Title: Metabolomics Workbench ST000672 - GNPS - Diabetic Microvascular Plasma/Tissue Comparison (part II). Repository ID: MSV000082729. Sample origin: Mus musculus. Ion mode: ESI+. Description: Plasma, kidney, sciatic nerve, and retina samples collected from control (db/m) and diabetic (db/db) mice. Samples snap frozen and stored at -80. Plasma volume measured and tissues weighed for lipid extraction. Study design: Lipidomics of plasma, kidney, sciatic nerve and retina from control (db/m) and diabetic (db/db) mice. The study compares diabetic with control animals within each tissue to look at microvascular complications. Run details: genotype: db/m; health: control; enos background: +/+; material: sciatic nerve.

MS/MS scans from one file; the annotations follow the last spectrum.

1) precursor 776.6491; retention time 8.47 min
184.0733 [20][C5H15NO4P+] 185.0756 [1] 385.2756 [1] 387.2996 [1] 392.2904 [1] 635.5994 [1][C41H79O4+] 661.6118 [13][C43H81O4+] 776.6488 [100][C44H91NO7P+ (precursor)]
2) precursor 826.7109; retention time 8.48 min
184.0727 [2] 264.2679 [15][C18H34N+] 278.2837 [7][C19H36N+] 616.6361 [2] 628.6360 [14][C43H82NO+] 630.6517 [2] 646.6469 [45][C43H84NO2+] 664.6583 [6][C43H86NO3+] 808.6975 [100][C49H94NO7+] 826.7028 [45][C49H96NO8+ (precursor)]
3) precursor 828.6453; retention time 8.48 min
184.0726 [3] 630.6251 [2] 648.6441 [5][C46H82N+] 687.6242 [100][C45H83O4+] 810.6984 [15] 828.6477 [70][C47H91NO8P+ (precursor)]
4) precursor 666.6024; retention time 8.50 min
291.2676 [3] 339.2903 [10][C21H39O3+] 341.3043 [39][C21H41O3+] 365.3033 [41][C23H41O3+] 367.3203 [11][C23H43O3+] 631.5633 [100][C41H75O4+] 648.6438 [5] 649.5724 [7][C41H77O5+] 666.6013 [56][C41H80NO5+ (precursor)]
5) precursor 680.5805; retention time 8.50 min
245.2259 [1] 263.2368 [4][C18H31O+] 381.2998 [4][C23H41O4+] 383.3156 [46][C23H43O4+] 407.3156 [66][C25H43O4+] 409.3309 [5][C25H45O4+] 575.5022 [66][C37H67O4+] 663.4539 [2] 663.5534 [2] 680.5804 [100][C41H78NO6+ (precursor)]
6) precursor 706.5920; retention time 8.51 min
184.0738 [3][C9H12O4+•] 245.2257 [1] 263.2379 [2][C18H31O+] 265.2526 [1] 407.3153 [22][C25H43O4+] 409.3299 [29][C25H45O4+] 435.3451 [15][C27H47O4+] 573.4854 [18][C37H65O4+] 601.5165 [26][C39H69O4+] 671.5612 [1] 689.5665 [5][C43H77O6+] 704.3431 [1] 706.5950 [100][C43H80NO6+ (precursor)]
7) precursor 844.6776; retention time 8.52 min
86.0982 [1] 124.9998 [2][C2H6O4P+] 184.0724 [20][C5H15NO4P+] 184.8560 [1] 184.9613 [1] 185.1671 [1] 504.3412 [1] 562.4190 [1] 580.4305 [2][C30H63NO7P+] 661.6091 [1] 682.6669 [1] 841.9793 [5] 844.6722 [100][C48H95NO8P+ (precursor)]
8) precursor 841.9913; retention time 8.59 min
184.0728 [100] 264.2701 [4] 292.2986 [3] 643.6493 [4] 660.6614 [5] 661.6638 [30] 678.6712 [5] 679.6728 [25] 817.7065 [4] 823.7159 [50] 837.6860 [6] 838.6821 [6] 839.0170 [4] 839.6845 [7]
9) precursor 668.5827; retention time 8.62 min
369.2986 [21][C22H41O4+] 381.2955 [3] 383.3176 [7] 395.3147 [43][C24H43O4+] 397.3311 [14][C24H45O4+] 409.3307 [10][C25H45O4+] 423.3464 [4][C26H47O4+] 549.4850 [23][C35H65O4+] 563.5012 [20][C36H67O4+] 577.5165 [17][C37H69O4+] 632.6187 [4] 633.5694 [2] 650.6422 [24] 668.5789 [100][C40H78NO6+ (precursor)]
10) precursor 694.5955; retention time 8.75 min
263.2363 [3][C18H31O+] 339.2849 [2] 393.2985 [3][C24H41O4+] 395.3168 [4][C24H43O4+] 397.3307 [28][C24H45O4+] 407.3128 [7][C25H43O4+] 409.3305 [3][C25H45O4+] 421.3315 [29][C26H45O4+] 575.5028 [38][C37H67O4+] 579.5270 [17] 589.5172 [11][C38H69O4+] 603.5321 [2][C39H71O4+] 659.5958 [4] 694.5972 [100][C42H80NO6+ (precursor)]
11) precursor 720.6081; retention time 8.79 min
184.0724 [2] 282.2769 [2][C18H36NO+] 283.2825 [2] 339.2906 [2][C21H39O3+] 340.2942 [2] 341.2978 [2] 407.3169 [2][C25H43O4+] 421.3311 [28][C26H45O4+] 423.3468 [26][C26H47O4+] 601.5169 [38][C39H69O4+] 605.5461 [35][C39H73O4+] 615.5323 [3][C40H71O4+] 703.5842 [5][C44H79O6+] 720.6104 [100][C44H82NO6+ (precursor)]
12) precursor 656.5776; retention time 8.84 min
281.0109 [3] 297.0043 [2] 309.0409 [5] 355.2837 [4][C21H39O4+] 369.2953 [3] 383.3140 [68][C23H43O4+] 411.3394 [9] 439.3740 [19] 467.4144 [2] 495.4394 [4][C31H59O4+] 551.5013 [42][C35H67O4+] 579.3254 [4] 591.3694 [8] 656.5763 [100][C39H78NO6+ (precursor)]

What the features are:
1 (776.6491): ether phosphatidylcholine; PC O-36:0; C44H90NO7P; [M+H]+.
2 (826.7109): Ion C49H96NO8+, likely [M+H]+ of C49H95NO8; structure open.
3 (828.6453): [M+H]+ of PE 42:2, C47H90NO8P (rule-based lipid annotation).
4 (666.6024): diacylglycerol; DG 18:0_20:2; C41H76O5; [M+NH4]+.
5 (680.5805): Ion C41H78NO6+, likely [M+NH4]+ of C41H74O6; structure open.
6 (706.5920): Ion C43H80NO6+, likely [M+NH4]+ of C43H76O6; structure open.
7 (844.6776): phosphatidylcholine; PC 40:1; C48H94NO8P; [M+H]+.
8 (841.9913): Not annotated.
9 (668.5827): Best ion formula, uncertain: C40H78NO6+.
10 (694.5955): Ion C42H80NO6+, likely [M+NH4]+ of C42H76O6; structure open. Estimated probability 0.97.
11 (720.6081): Ion C44H82NO6+, likely [M+NH4]+ of C44H78O6; structure open.
12 (656.5776): Level 3: TG 36:0 | C39H74O6 | [M+NH4]+. Only the total of carbons and double bonds is known.
